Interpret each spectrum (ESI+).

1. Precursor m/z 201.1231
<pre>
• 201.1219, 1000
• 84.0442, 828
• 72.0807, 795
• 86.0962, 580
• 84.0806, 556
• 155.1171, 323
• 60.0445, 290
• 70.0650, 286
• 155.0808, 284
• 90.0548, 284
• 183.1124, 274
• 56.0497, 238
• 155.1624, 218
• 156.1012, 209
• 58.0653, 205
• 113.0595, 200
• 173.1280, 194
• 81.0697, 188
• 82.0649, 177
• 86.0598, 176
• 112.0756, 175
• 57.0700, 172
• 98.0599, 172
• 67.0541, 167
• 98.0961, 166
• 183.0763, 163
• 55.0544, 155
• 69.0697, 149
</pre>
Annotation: Best ion formula, uncertain: C9H17N2O3+. RT = 6 s.
Peaks: 55.0544 C4H7+; 56.0497 C3H6N+; 57.0700 C4H9+; 58.0653 C3H8N+; 60.0445 C2H6NO+; 67.0541 C5H7+; 69.0697 C5H9+; 70.0650 C4H8N+; 72.0807 C4H10N+; 81.0697 C6H9+; 82.0649 C5H8N+; 84.0442 C4H6NO+; 84.0806 C5H10N+; 86.0598 C4H8NO+; 86.0962 C5H12N+; 90.0548 C3H8NO2+; 98.0599 C5H8NO+; 98.0961 C6H12N+; 112.0756 C6H10NO+ (loss of C3H7NO2); 113.0595 C6H9O2+ (loss of C3H8N2O); 155.0808 C7H11N2O2+ (loss of C2H6O); 155.1171 C8H15N2O+ (loss of CH2O2); 156.1012 C8H14NO2+ (loss of CH3NO); 173.1280 C8H17N2O2+ (loss of CO); 183.1124 C9H15N2O2+ (loss of H2O); 201.1219 C9H17N2O3+ (precursor)

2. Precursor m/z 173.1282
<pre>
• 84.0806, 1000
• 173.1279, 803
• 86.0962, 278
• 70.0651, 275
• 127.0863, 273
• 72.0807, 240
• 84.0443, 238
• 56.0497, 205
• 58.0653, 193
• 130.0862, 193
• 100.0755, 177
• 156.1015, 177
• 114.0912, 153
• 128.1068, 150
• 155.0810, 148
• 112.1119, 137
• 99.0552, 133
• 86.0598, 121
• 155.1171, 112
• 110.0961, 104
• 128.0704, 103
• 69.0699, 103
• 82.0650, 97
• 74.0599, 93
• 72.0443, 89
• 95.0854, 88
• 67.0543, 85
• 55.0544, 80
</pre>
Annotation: Ion formula C8H17N2O2+; adduct and structure open. RT = 7 s.
Peaks: 55.0544 C4H7+; 56.0497 C3H6N+; 58.0653 C3H8N+; 67.0543 C5H7+; 69.0699 C5H9+; 70.0651 C4H8N+; 72.0443 C3H6NO+; 72.0807 C4H10N+; 74.0599 C3H8NO+ (loss of C5H9NO); 82.0650 C5H8N+ (loss of C3H9NO2); 84.0443 C4H6NO+ (loss of C4H11NO); 84.0806 C5H10N+ (loss of C3H7NO2); 86.0598 C4H8NO+ (loss of C4H9NO); 86.0962 C5H12N+ (loss of C3H5NO2); 95.0854 C7H11+ (loss of CH6N2O2); 99.0552 C4H7N2O+ (loss of C4H10O); 100.0755 C5H10NO+ (loss of C3H7NO); 110.0961 C7H12N+ (loss of CH5NO2); 112.1119 C7H14N+ (loss of CH3NO2); 114.0912 C6H12NO+ (loss of C2H5NO); 127.0863 C6H11N2O+ (loss of C2H6O); 128.0704 C6H10NO2+ (loss of C2H7N); 128.1068 C7H14NO+ (loss of CH3NO); 130.0862 C6H12NO2+ (loss of C2H5N); 155.1171 C8H15N2O+ (loss of H2O); 156.1015 C8H14NO2+ (loss of NH3); 173.1279 C8H17N2O2+ (precursor)

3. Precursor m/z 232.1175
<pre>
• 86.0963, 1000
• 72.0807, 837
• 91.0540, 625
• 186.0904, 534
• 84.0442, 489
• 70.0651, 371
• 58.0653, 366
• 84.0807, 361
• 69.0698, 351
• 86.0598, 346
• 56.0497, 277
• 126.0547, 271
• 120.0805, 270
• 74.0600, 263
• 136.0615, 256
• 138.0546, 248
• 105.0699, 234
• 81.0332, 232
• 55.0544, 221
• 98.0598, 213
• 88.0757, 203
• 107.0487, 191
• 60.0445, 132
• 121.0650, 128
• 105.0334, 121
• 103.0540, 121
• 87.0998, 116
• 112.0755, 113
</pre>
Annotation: Ion C10H18NO5+, likely [M+H]+ of C10H17NO5; structure open. Likely class: Carboxylic acids and derivatives. RT = 8 s.
Peaks: 55.0544 C4H7+; 56.0497 C3H6N+; 58.0653 C3H8N+; 60.0445 C2H6NO+; 69.0698 C5H9+; 70.0651 C4H8N+; 72.0807 C4H10N+; 74.0600 C3H8NO+; 81.0332 C5H5O+; 84.0442 C4H6NO+; 84.0807 C5H10N+; 86.0598 C4H8NO+; 86.0963 C5H12N+; 88.0757 C4H10NO+; 91.0540 C7H7+; 98.0598 C5H8NO+; 103.0540 C8H7+; 105.0334 C7H5O+; 105.0699 C8H9+; 107.0487 C7H7O+; 112.0755 C6H10NO+; 120.0805 C8H10N+; 121.0650 C8H9O+; 126.0547 C6H8NO2+; 138.0546 C7H8NO2+ (loss of C3H10O3)

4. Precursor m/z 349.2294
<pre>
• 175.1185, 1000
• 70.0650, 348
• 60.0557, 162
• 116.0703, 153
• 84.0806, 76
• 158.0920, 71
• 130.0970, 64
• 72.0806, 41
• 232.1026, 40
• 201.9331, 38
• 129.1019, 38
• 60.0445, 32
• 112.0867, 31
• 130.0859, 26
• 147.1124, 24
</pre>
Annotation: Ion formula C12H29N8O4+; adduct and structure open. Likely class: Carboxylic acids and derivatives. RT = 18 s.
Peaks: 70.0650 C4H8N+; 72.0806 C4H10N+; 84.0806 C5H10N+; 116.0703 C5H10NO2+; 130.0970 C5H12N3O+; 158.0920 C6H12N3O2+; 175.1185 C6H15N4O2+; 232.1026 C7H14N5O4+

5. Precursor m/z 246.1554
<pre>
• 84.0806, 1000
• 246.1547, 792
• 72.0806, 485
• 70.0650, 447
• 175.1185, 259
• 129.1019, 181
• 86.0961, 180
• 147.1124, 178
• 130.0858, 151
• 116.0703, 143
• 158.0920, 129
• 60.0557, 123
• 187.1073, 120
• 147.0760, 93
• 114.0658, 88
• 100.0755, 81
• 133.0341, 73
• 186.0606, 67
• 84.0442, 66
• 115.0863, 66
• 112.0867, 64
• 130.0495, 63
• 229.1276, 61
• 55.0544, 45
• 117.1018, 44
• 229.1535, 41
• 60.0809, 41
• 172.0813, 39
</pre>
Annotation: Ion C9H20N5O3+, likely [M+H]+ of C9H19N5O3; structure open. Likely class: Carboxylic acids and derivatives. RT = 18 s.
Peaks: 55.0544 C4H7+; 60.0809 C3H10N+; 70.0650 C4H8N+; 72.0806 C4H10N+; 84.0442 C4H6NO+; 84.0806 C5H10N+; 86.0961 C5H12N+; 100.0755 C5H10NO+; 112.0867 C5H10N3+; 114.0658 C4H8N3O+; 115.0863 C5H11N2O+; 116.0703 C5H10NO2+; 117.1018 C5H13N2O+; 129.1019 C6H13N2O+; 130.0495 C5H8NO3+; 130.0858 C6H12NO2+; 147.0760 C5H11N2O3+ (loss of C4H9N3); 147.1124 C6H15N2O2+ (loss of C3H5N3O); 158.0920 C6H12N3O2+ (loss of C3H8N2O); 175.1185 C6H15N4O2+ (loss of C3H5NO); 187.1073 C8H15N2O3+ (loss of CH5N3); 246.1547 C9H20N5O3+ (precursor)
Chance of each structure for C9H19N5O3 [M+H]+: 22% alanylarginine, CC(N)C(=O)NC(CCCN=C(N)N)C(=O)O; 13% Arginylalanine, CC(NC(=O)C(N)CCCNC(=N)N)C(=O)O; 65% none of these

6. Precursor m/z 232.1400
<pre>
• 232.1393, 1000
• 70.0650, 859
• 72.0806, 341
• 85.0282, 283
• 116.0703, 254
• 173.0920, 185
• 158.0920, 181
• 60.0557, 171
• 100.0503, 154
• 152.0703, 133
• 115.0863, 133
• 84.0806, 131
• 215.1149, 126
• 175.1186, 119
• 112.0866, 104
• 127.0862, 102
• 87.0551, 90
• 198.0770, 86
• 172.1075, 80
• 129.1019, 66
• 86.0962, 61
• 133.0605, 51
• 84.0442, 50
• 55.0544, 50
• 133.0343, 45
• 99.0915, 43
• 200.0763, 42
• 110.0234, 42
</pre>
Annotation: Ion C8H18N5O3+, likely [M+H]+ of C8H17N5O3; structure open. RT = 20 s.
Peaks: 55.0544 C4H7+; 70.0650 C4H8N+; 72.0806 C4H10N+; 84.0442 C4H6NO+; 84.0806 C5H10N+; 85.0282 C4H5O2+; 86.0962 C5H12N+; 87.0551 C3H7N2O+; 99.0915 C5H11N2+; 100.0503 C3H6N3O+; 110.0234 C5H4NO2+; 112.0866 C5H10N3+; 115.0863 C5H11N2O+; 116.0703 C5H10NO2+; 127.0862 C6H11N2O+; 129.1019 C6H13N2O+; 133.0605 C4H9N2O3+ (loss of C4H9N3); 158.0920 C6H12N3O2+ (loss of C2H6N2O); 172.1075 C7H14N3O2+ (loss of CH4N2O); 173.0920 C7H13N2O3+ (loss of CH5N3); 175.1186 C6H15N4O2+ (loss of C2H3NO); 232.1393 C8H18N5O3+ (precursor)
Chance of each structure for C8H17N5O3 [M+H]+: 47% Gly-Arg, N=C(N)NCCCC(NC(=O)CN)C(=O)O; 4% Arginylglycine, N=C(N)NCCCC(N)C(=O)NCC(=O)O; 49% none of these

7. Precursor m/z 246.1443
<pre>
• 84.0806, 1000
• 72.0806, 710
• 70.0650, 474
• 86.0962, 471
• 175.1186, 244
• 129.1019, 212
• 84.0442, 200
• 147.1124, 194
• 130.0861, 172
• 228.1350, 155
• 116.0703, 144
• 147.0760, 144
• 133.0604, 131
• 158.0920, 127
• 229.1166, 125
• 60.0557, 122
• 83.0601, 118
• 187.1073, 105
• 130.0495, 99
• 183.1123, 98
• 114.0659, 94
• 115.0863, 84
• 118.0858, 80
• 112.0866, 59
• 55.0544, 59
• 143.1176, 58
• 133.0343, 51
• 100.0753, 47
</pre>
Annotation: Unknown. RT = 21 s

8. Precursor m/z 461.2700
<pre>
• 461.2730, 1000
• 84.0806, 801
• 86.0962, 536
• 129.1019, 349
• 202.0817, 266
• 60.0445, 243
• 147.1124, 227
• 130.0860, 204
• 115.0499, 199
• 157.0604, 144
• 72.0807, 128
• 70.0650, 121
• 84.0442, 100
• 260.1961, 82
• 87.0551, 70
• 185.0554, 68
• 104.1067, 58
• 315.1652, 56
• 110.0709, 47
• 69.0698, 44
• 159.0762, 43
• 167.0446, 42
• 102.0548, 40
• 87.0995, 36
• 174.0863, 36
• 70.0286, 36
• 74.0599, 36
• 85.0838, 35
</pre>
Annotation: Ion C19H37N6O7+, likely [M+H]+ of C19H36N6O7; structure open. Likely class: Polypeptides. RT = 22 s.
Peaks: 60.0445 C2H6NO+; 69.0698 C5H9+; 70.0286 C3H4NO+; 70.0650 C4H8N+; 72.0807 C4H10N+; 74.0599 C3H8NO+; 84.0442 C4H6NO+; 84.0806 C5H10N+; 86.0962 C5H12N+; 87.0551 C3H7N2O+; 102.0548 C4H8NO2+; 104.1067 C5H14NO+; 110.0709 C5H8N3+; 115.0499 C4H7N2O2+; 129.1019 C6H13N2O+; 130.0860 C6H12NO2+; 147.1124 C6H15N2O2+; 157.0604 C6H9N2O3+; 159.0762 C6H11N2O3+; 167.0446 C7H7N2O3+; 174.0863 C6H12N3O3+; 185.0554 C7H9N2O4+; 202.0817 C7H12N3O4+; 260.1961 C12H26N3O3+; 315.1652 C13H23N4O5+; 461.2730 C19H37N6O7+ (precursor)

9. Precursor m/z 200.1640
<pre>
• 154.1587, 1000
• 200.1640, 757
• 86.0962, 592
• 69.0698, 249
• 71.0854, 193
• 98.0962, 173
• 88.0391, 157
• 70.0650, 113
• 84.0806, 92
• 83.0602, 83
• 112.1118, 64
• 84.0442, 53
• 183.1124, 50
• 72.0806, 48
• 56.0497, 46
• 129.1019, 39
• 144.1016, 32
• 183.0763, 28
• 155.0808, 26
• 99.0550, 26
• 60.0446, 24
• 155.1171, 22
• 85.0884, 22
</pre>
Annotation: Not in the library, but it fragments like 2-methyl-2-(piperidin-1-yl)propanoic acid (CC(C)(C(=O)O)N1CCCCC1) offset by +28.0313 = +C2H4. Formula C11H21NO2, [M+H]+. The scaffold is a hypothesis. RT = 24 s.
Peaks: 56.0497 C3H6N+; 69.0698 C5H9+; 70.0650 C4H8N+; 72.0806 C4H10N+; 84.0806 C5H10N+; 86.0962 C5H12N+; 98.0962 C6H12N+; 112.1118 C7H14N+ (loss of C4H8O2); 154.1587 C10H20N+ (loss of CH2O2); 200.1640 C11H22NO2+ (precursor)

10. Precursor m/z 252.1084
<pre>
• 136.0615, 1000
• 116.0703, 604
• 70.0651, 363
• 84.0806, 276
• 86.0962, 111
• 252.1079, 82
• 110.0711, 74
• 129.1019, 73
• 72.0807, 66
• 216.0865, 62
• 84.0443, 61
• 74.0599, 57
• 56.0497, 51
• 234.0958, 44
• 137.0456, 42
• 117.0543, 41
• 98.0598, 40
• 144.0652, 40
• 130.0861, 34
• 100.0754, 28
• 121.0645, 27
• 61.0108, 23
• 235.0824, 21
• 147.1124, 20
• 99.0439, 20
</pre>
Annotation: Ion C10H14N5O3+, likely [M+H]+ of C10H13N5O3; structure open. RT = 25 s.
Peaks: 56.0497 C3H6N+; 70.0651 C4H8N+; 72.0807 C4H10N+; 74.0599 C3H8NO+; 84.0443 C4H6NO+; 84.0806 C5H10N+; 98.0598 C5H8NO+; 110.0711 C5H8N3+; 116.0703 C5H10NO2+; 117.0543 C5H9O3+; 136.0615 C5H6N5+; 137.0456 C5H5N4O+; 216.0865 C10H10N5O+ (loss of 2 H2O); 252.1079 C10H14N5O3+ (precursor)
Chance of each structure for C10H13N5O3 [M+H]+: 30% Deoxyadenosine, Nc1ncnc2c1ncn2C1CC(O)C(CO)O1; 70% none of these

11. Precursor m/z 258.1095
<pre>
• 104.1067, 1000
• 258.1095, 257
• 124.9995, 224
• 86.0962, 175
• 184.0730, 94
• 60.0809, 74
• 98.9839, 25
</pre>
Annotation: Unknown. RT = 25 s

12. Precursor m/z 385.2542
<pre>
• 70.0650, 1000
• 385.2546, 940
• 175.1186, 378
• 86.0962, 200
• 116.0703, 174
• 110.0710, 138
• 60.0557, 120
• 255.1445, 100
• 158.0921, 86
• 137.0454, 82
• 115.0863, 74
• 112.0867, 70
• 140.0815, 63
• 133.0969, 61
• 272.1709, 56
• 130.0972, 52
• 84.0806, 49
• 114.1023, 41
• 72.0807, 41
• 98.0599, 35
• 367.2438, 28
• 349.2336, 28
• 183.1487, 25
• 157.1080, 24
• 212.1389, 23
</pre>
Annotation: Ion C17H33N6O4+, likely [M+H]+ of C17H32N6O4; structure open. Likely class: Polypeptides. RT = 30 s.
Peaks: 70.0650 C4H8N+; 72.0807 C4H10N+; 84.0806 C5H10N+; 86.0962 C5H12N+; 110.0710 C5H8N3+; 112.0867 C5H10N3+; 114.1023 C5H12N3+; 115.0863 C5H11N2O+; 116.0703 C5H10NO2+; 130.0972 C5H12N3O+; 133.0969 C5H13N2O2+; 137.0454 C5H5N4O+; 140.0815 C6H10N3O+; 158.0921 C6H12N3O2+; 175.1186 C6H15N4O2+; 255.1445 C11H19N4O3+; 272.1709 C11H22N5O3+; 385.2546 C17H33N6O4+ (precursor)
Chance of each structure for C17H32N6O4 [M+H]+: 18% leucylprolylarginine, CC(C)CC(N)C(=O)N1CCCC1C(=O)NC(CCCN=C(N)N)C(=O)O; 12% Ile-Pro-Arg, CCC(C)C(N)C(=O)N1CCCC1C(=O)NC(CCCN=C(N)N)C(=O)O; 70% none of these

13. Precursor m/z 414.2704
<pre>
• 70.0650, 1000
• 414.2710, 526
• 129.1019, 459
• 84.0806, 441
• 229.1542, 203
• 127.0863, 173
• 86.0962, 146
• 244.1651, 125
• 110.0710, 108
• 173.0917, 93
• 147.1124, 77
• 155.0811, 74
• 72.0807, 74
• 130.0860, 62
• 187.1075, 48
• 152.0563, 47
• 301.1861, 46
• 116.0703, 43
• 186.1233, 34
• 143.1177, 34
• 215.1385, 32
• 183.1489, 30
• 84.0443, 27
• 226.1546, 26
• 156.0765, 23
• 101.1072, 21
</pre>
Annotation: Ion C19H36N5O5+, likely [M+H]+ of C19H35N5O5; structure open. Likely class: Polypeptides. RT = 32 s.
Peaks: 70.0650 C4H8N+; 72.0807 C4H10N+; 84.0806 C5H10N+; 86.0962 C5H12N+; 110.0710 C5H8N3+; 116.0703 C5H10NO2+; 127.0863 C6H11N2O+; 129.1019 C6H13N2O+; 130.0860 C6H12NO2+; 147.1124 C6H15N2O2+; 152.0563 C5H6N5O+; 155.0811 C7H11N2O2+; 173.0917 C7H13N2O3+; 187.1075 C8H15N2O3+; 229.1542 C11H21N2O3+; 244.1651 C11H22N3O3+; 301.1861 C13H25N4O4+; 414.2710 C19H36N5O5+ (precursor)
Chance of each structure for C19H35N5O5 [M+H]+: 13% CC(C)CC(N)C(=O)NCC(=O)N1CCCC1C(=O)NC(CCCCN)C(=O)O (in silico); 6% CCC(C)C(N)C(=O)NCC(=O)N1CCCC1C(=O)NC(CCCCN)C(=O)O (in silico); 81% none of these

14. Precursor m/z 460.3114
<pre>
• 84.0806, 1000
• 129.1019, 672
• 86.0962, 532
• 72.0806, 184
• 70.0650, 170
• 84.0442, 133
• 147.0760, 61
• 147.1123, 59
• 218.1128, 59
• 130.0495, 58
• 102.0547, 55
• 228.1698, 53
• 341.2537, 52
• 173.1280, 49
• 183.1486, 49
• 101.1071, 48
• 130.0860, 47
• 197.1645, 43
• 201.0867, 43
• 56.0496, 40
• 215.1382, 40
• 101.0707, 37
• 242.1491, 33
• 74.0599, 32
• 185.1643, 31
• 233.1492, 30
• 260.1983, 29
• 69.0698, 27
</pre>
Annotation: Ion C21H42N5O6+, likely [M+H]+ of C21H41N5O6; structure open. RT = 35 s.
Peaks: 56.0496 C3H6N+; 70.0650 C4H8N+; 72.0806 C4H10N+; 84.0442 C4H6NO+; 84.0806 C5H10N+; 86.0962 C5H12N+; 101.1071 C5H13N2+; 102.0547 C4H8NO2+; 129.1019 C6H13N2O+; 130.0495 C5H8NO3+; 130.0860 C6H12NO2+; 147.0760 C5H11N2O3+; 147.1123 C6H15N2O2+; 173.1280 C8H17N2O2+; 183.1486 C10H19N2O+; 197.1645 C11H21N2O+; 201.0867 C8H13N2O4+; 218.1128 C8H16N3O4+; 228.1698 C11H22N3O2+; 341.2537 C17H33N4O3+
Chance of each structure for C21H41N5O6 [M+H]+: 8% CC(C)CC(NC(=O)C(NC(=O)C(N)CCCCN)C(C)C)C(=O)NC(C(=O)O)C(C)O (in silico); 3% CCC(C)C(NC(=O)C(NC(=O)C(N)CCCCN)C(C)C)C(=O)NC(C(=O)O)C(C)O (in silico); 89% none of these

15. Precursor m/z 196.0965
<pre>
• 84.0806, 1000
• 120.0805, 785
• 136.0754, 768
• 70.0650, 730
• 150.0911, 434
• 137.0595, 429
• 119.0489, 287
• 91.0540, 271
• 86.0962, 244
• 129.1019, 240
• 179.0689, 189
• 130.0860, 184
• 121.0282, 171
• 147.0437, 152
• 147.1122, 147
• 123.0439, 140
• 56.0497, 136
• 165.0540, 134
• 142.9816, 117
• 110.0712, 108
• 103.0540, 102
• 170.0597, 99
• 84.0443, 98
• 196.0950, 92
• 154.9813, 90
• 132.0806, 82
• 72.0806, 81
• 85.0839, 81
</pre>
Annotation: Ion formula C10H14NO3+; adduct and structure open. RT = 57 s.
Peaks: 56.0497 C3H6N+; 70.0650 C4H8N+; 72.0806 C4H10N+; 84.0443 C4H6NO+; 84.0806 C5H10N+; 91.0540 C7H7+; 103.0540 C8H7+ (loss of C2H7NO3); 119.0489 C8H7O+ (loss of C2H7NO2); 120.0805 C8H10N+ (loss of C2H4O3); 121.0282 C7H5O2+ (loss of C3H9NO); 123.0439 C7H7O2+ (loss of C3H7NO); 130.0860 C6H12NO2+ (loss of C4H2O); 132.0806 C9H10N+ (loss of CH2O2 + H2O); 136.0754 C8H10NO+ (loss of C2H4O2); 137.0595 C8H9O2+ (loss of C2H5NO); 147.0437 C9H7O2+ (loss of CH7NO); 150.0911 C9H12NO+ (loss of CH2O2); 165.0540 C9H9O3+ (loss of CH5N); 179.0689 C10H11O3+ (loss of NH3); 196.0950 C10H14NO3+ (precursor)

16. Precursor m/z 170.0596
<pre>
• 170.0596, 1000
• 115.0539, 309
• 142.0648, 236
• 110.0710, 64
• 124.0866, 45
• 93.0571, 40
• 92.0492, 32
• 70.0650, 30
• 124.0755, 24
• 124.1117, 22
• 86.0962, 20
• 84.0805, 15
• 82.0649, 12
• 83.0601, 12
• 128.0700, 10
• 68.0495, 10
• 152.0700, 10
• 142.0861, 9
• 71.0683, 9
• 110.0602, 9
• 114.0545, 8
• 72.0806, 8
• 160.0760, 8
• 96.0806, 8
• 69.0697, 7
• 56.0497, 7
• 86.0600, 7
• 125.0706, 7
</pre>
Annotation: Ion formula C11H8NO+; adduct and structure open. RT = 63 s.
Peaks: 115.0539 C9H7+ (loss of C2HNO); 142.0648 C10H8N+ (loss of CO); 170.0596 C11H8NO+ (precursor)

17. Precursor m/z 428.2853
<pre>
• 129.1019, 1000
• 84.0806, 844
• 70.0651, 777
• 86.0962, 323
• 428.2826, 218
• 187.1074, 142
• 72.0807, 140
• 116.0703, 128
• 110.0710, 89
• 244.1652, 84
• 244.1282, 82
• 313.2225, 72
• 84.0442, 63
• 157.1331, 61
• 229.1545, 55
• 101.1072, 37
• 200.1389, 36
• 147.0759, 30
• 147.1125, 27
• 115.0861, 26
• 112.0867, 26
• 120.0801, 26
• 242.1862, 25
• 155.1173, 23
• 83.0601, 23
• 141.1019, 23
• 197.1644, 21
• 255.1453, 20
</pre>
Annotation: Ion C20H38N5O5+, likely [M+H]+ of C20H37N5O5; structure open. RT = 67 s.
Peaks: 70.0651 C4H8N+; 72.0807 C4H10N+; 84.0442 C4H6NO+; 84.0806 C5H10N+; 86.0962 C5H12N+; 110.0710 C5H8N3+; 116.0703 C5H10NO2+; 129.1019 C6H13N2O+; 157.1331 C8H17N2O+; 187.1074 C8H15N2O3+; 229.1545 C11H21N2O3+; 244.1282 C10H18N3O4+; 244.1652 C11H22N3O3+; 313.2225 C15H29N4O3+; 428.2826 C20H38N5O5+ (precursor)

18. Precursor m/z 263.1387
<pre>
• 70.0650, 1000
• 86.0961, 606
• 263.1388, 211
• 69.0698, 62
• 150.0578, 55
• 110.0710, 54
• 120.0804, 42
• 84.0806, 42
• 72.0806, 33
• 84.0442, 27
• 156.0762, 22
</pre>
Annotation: Best ion formula, uncertain: C14H19N2O3+. May be an in-source fragment. RT = 68 s.
Peaks: 69.0698 C5H9+; 70.0650 C4H8N+; 84.0806 C5H10N+; 86.0961 C5H12N+; 120.0804 C8H10N+; 263.1388 C14H19N2O3+ (precursor)

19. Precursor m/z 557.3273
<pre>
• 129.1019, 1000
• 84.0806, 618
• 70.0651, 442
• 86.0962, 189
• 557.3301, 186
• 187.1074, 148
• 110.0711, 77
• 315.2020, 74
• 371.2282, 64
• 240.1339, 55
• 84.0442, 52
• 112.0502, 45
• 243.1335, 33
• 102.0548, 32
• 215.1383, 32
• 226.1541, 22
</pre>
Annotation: Ion C25H45N6O8+, likely [M+H]+ of C25H44N6O8; structure open. Likely class: Polypeptides. RT = 68 s.
Peaks: 70.0651 C4H8N+; 84.0442 C4H6NO+; 84.0806 C5H10N+; 86.0962 C5H12N+; 110.0711 C5H8N3+; 112.0502 C4H6N3O+; 129.1019 C6H13N2O+; 187.1074 C8H15N2O3+; 240.1339 C11H18N3O3+; 315.2020 C14H27N4O4+; 371.2282 C17H31N4O5+; 557.3301 C25H45N6O8+ (precursor)

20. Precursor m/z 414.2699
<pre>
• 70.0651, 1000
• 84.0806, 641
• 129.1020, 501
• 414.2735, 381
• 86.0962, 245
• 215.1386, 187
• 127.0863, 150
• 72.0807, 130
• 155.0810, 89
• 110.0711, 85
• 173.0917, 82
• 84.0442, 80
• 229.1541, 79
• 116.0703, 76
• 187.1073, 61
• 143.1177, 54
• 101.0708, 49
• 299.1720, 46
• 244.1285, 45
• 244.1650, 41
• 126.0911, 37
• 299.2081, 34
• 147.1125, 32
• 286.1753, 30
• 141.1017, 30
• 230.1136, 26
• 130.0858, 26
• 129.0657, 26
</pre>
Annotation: Ion C19H36N5O5+, likely [M+H]+ of C19H35N5O5; structure open. RT = 69 s.
Peaks: 70.0651 C4H8N+; 72.0807 C4H10N+; 84.0442 C4H6NO+; 84.0806 C5H10N+; 86.0962 C5H12N+; 101.0708 C4H9N2O+; 110.0711 C5H8N3+; 116.0703 C5H10NO2+; 127.0863 C6H11N2O+; 129.1020 C6H13N2O+; 143.1177 C7H15N2O+; 155.0810 C7H11N2O2+; 173.0917 C7H13N2O3+; 187.1073 C8H15N2O3+; 215.1386 C10H19N2O3+; 229.1541 C11H21N2O3+; 244.1285 C10H18N3O4+; 244.1650 C11H22N3O3+; 414.2735 C19H36N5O5+ (precursor)
Chance of each structure for C19H35N5O5 [M+H]+: 17% CC(NC(=O)C(N)CCCCN)C(=O)NC(C(=O)N1CCCC1C(=O)O)C(C)C (in silico); 83% none of these

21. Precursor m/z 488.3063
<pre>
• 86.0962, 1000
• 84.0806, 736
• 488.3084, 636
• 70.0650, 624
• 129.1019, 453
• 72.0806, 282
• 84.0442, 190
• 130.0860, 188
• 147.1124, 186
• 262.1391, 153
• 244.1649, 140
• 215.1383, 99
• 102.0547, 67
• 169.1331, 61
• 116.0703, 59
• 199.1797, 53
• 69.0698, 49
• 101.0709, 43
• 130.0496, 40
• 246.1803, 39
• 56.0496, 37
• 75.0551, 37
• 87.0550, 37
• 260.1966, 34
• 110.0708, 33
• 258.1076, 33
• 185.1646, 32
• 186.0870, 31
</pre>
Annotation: Best ion formula, uncertain: C22H42N5O7+. Likely class: Polypeptides. RT = 70 s.
Peaks: 69.0698 C5H9+; 70.0650 C4H8N+; 72.0806 C4H10N+; 84.0442 C4H6NO+; 84.0806 C5H10N+; 86.0962 C5H12N+; 101.0709 C4H9N2O+; 102.0547 C4H8NO2+; 116.0703 C5H10NO2+; 129.1019 C6H13N2O+; 130.0860 C6H12NO2+; 147.1124 C6H15N2O2+; 169.1331 C9H17N2O+; 199.1797 C11H23N2O+; 215.1383 C10H19N2O3+; 244.1649 C11H22N3O3+; 262.1391 C10H20N3O5+; 488.3084 C22H42N5O7+ (precursor)

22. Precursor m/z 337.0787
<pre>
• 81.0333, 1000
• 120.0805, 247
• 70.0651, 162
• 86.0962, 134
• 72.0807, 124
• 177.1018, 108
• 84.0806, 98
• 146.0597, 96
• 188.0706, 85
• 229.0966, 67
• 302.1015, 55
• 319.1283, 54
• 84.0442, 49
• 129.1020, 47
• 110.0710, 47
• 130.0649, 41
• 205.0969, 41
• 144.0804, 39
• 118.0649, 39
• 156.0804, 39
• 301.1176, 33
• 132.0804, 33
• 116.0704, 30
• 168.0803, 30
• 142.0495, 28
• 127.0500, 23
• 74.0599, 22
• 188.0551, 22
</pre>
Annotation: Ion C11H18N2O8P+, likely [M+H]+ of C11H17N2O8P; structure open. RT = 79 s.
Peaks: 70.0651 C4H8N+; 72.0807 C4H10N+; 81.0333 C5H5O+; 84.0442 C4H6NO+; 84.0806 C5H10N+; 86.0962 C5H12N+; 120.0805 C8H10N+; 129.1020 C6H13N2O+; 130.0649 C9H8N+; 146.0597 C9H8NO+; 177.1018 C10H13N2O+
Chance of each structure for C11H17N2O8P [M+H]+: 10% COC1CC(n2cc(C)c(=O)[nH]c2=O)OC1COP(=O)(O)O; 7% COP(=O)(O)OCC1OC(n2cc(C)c(=O)[nH]c2=O)CC1O; 83% none of these

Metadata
Organism or sample type: Mus musculus
Acquired on: Q Exactive
Study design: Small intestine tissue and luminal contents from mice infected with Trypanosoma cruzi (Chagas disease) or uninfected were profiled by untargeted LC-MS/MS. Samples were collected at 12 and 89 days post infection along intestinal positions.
Sample metadata: material: small intestine tissue; setting: duodenum; time: 12 days post infection; method: C8 reverse phase, positive mode, Q Exactive ddMS2; distance from anus: 50 cm; treatment: uninfected control; health: healthy
Study: Mice GIMap Small-Intestine Positive
Repository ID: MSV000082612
